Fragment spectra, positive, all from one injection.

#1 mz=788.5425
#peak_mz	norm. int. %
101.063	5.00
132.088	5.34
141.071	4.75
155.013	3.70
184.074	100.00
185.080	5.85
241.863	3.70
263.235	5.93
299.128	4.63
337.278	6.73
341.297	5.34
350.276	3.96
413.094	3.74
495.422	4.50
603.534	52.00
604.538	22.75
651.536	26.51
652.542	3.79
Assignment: phosphatidylserine; PS 36:2; C42H78NO10P; [M+H]+. Only the total of carbons and double bonds is known. Retention time: 588 s.
Peak assignments: 603.534 C39H71O4+ | 299.128 C18H19O4+

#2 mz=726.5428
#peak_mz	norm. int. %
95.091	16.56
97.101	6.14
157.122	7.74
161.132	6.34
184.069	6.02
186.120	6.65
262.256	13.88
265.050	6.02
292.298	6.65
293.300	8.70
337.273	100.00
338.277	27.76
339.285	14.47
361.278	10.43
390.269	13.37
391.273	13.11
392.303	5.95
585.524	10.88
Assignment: Composition C41H77NO7P+; not identified further. Retention time: 600 s.
Peak assignments: 585.524 C39H69O3+ | 337.273 C21H37O3+ | 161.132 C12H17+ | 157.122 C9H17O2+ | 97.101 C7H13+

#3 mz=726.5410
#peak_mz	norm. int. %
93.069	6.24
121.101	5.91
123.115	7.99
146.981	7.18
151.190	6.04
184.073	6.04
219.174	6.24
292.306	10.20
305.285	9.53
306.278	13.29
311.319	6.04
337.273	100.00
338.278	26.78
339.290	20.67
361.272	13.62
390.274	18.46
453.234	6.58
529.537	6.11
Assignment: C41H77NO7P+; most likely C41H76NO7P as [M+H]+. No structure assigned. Retention time: 602 s.
Peak assignments: 361.272 C23H37O3+ | 339.290 C21H39O3+ | 337.273 C21H37O3+ | 306.278 C20H36NO+ | 219.174 C15H23O+ | 184.073 C5H15NO4P+ | 121.101 C9H13+ | 93.069 C7H9+

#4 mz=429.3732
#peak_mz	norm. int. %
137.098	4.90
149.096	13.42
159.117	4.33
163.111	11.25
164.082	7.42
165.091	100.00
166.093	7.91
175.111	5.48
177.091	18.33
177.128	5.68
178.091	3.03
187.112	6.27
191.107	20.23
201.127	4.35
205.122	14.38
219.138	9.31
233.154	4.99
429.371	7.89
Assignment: Composition C29H49O2+; not identified further. Retention time: 631 s.
Peak assignments: 429.371 C29H49O2+ precursor | 233.154 C15H21O2+ | 219.138 C14H19O2+ | 205.122 C13H17O2+ | 201.127 C14H17O+ | 191.107 C12H15O2+ | 187.112 C13H15O+ | 177.128 C12H17O+ | 177.091 C11H13O2+ | 175.111 C12H15O+ | 165.091 C10H13O2+ | 163.111 C11H15O+ | 159.117 C12H15+ | 149.096 C10H13O+

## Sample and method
Organism: Homo sapiens
MS platform: maXis
Material: breast milk
Clinical group: healthy
Extract: methanol-water (4:1)
Method: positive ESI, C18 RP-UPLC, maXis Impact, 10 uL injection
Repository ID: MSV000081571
